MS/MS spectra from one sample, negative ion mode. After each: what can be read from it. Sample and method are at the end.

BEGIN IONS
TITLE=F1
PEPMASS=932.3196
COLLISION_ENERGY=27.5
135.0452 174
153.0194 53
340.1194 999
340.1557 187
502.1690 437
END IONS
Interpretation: Unassigned.

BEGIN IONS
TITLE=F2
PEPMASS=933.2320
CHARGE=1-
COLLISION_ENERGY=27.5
173.0456 86 C7H9O5-
255.0299 34
271.0255 74
300.0280 999 C15H8O7-•
301.0357 66 C15H9O7-
595.1315 711 C26H27O16-
END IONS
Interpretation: C42H45O24-; most likely C42H46O24 as [M-H]-. No structure assigned.

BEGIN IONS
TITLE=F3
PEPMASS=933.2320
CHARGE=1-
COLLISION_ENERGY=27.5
173.0456 86 C7H9O5-
255.0299 34
271.0255 74
300.0280 999 C15H8O7-•
301.0357 66 C15H9O7-
595.1315 711 C26H27O16-
END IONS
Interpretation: C42H45O24-; most likely C42H46O24 as [M-H]-. No structure assigned.

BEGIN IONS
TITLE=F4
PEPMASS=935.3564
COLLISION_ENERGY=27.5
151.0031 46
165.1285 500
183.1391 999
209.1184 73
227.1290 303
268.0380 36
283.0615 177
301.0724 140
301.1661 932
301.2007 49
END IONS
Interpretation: Unknown.

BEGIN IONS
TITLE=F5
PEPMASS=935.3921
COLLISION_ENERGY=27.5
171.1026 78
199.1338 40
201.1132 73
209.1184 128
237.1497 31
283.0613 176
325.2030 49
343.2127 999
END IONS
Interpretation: Not annotated.

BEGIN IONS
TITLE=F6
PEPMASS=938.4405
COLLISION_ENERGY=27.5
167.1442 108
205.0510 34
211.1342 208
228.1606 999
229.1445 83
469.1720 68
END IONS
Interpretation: No annotation.

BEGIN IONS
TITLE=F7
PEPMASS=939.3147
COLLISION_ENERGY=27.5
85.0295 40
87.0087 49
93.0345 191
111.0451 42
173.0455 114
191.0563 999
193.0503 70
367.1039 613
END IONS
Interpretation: No annotation.

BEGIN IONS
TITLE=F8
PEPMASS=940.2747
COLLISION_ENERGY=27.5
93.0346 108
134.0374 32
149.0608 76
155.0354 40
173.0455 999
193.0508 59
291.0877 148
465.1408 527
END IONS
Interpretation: No confident match or formula.

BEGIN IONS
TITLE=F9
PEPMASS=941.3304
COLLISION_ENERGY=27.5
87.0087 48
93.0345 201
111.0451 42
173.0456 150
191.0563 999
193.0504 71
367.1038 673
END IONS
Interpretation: No confident match or formula.

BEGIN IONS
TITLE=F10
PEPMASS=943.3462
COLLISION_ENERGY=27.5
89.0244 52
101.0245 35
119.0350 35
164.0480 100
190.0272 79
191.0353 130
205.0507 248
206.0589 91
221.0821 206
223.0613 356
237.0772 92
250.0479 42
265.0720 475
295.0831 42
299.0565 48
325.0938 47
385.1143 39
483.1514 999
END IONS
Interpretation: No annotation.

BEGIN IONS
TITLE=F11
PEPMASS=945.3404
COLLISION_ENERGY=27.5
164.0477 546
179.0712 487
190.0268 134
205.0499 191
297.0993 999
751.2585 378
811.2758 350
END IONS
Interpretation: No confident match or formula.

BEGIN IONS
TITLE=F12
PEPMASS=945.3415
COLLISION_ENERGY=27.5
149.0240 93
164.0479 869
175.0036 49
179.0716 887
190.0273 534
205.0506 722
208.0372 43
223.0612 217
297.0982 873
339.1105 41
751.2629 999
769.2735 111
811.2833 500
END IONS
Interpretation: No annotation.

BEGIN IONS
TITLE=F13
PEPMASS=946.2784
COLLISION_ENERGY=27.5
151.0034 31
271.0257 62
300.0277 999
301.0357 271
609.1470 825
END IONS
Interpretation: No annotation.

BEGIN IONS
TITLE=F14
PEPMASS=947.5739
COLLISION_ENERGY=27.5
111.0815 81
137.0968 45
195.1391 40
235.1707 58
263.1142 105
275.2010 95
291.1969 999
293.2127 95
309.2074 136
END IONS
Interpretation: Not annotated.

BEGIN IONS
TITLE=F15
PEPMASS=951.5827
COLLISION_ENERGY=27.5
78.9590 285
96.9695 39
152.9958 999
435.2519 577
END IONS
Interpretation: Unknown.

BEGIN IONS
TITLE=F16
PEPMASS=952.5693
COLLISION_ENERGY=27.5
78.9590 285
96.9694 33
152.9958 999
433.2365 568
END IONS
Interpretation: Not annotated.

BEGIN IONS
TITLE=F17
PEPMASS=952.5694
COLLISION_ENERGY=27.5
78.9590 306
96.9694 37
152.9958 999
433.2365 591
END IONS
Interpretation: Unassigned.

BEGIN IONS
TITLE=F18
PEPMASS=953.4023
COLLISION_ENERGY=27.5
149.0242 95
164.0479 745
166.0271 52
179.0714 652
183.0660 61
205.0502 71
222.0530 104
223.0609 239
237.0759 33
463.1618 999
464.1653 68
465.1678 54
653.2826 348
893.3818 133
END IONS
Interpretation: Not annotated.

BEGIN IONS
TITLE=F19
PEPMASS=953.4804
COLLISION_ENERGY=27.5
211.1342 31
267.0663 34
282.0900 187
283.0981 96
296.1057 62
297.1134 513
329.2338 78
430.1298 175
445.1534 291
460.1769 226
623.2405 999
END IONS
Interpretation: Unknown.

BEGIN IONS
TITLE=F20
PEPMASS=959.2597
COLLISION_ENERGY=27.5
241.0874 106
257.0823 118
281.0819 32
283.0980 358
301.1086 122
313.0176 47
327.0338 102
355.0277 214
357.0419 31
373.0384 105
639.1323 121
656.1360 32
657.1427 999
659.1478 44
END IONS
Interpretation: No annotation.

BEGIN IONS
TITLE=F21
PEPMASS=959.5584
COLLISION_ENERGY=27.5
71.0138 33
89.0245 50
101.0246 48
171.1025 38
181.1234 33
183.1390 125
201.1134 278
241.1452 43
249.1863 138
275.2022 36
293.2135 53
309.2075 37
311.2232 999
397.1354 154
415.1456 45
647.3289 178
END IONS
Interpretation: Not annotated.

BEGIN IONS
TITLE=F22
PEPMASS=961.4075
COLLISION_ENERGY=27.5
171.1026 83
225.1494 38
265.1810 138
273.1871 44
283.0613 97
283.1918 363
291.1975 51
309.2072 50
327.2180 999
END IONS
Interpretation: Unknown.

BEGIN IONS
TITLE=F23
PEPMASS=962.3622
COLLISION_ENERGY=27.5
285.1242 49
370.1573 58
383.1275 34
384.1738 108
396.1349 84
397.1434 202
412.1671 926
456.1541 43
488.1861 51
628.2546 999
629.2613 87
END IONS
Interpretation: Unassigned.

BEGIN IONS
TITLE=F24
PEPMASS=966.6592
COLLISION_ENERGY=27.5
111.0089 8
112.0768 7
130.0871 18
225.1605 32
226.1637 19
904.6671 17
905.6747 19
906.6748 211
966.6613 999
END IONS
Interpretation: Unassigned.

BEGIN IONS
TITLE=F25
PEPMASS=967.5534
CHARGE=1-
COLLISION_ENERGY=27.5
78.9590 34
152.9958 212 C3H6O5P-
227.0330 31
255.2331 999 C16H31O2-
483.2734 690 C22H44O9P-
END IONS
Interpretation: Composition C44H89O18P2-; not identified further.

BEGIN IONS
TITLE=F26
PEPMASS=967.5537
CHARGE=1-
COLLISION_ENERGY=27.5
152.9959 83 C3H6O5P-
255.2331 999 C16H31O2-
483.2734 546 C22H44O9P-
END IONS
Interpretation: Composition C44H89O18P2-; not identified further.

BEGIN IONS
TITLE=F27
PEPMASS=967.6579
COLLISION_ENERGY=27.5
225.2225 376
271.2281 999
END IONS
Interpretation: Not annotated.

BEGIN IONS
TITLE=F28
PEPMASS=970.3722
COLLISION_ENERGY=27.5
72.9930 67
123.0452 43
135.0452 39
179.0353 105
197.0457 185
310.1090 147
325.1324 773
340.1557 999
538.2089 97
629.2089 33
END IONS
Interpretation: Not annotated.

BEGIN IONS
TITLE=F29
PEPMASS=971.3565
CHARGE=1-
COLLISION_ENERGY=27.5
89.0243 31
96.9600 33
149.0244 50 C8H5O3-
150.0322 547 C8H6O3-•
151.0397 45 C8H7O3-
164.0479 65
165.0556 999 C9H9O3-
180.0430 62
181.0510 90 C9H9O4-
195.0665 260 C10H11O4-
565.2063 50 C31H33O10-
595.2206 62 C32H35O11-
613.2283 53 C32H37O12-
761.2836 198 C41H45O14-
791.2935 254 C42H47O15- loss of C6H12O6
809.3036 383 C42H49O16- loss of C6H10O5
971.3500 107 C48H59O21- precursor
END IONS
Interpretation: C48H59O21-; most likely C48H60O21 as [M-H]-. No structure assigned.

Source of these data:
Study organism: Coptis chinensis
Mass spectrometer: Q Exactive
Data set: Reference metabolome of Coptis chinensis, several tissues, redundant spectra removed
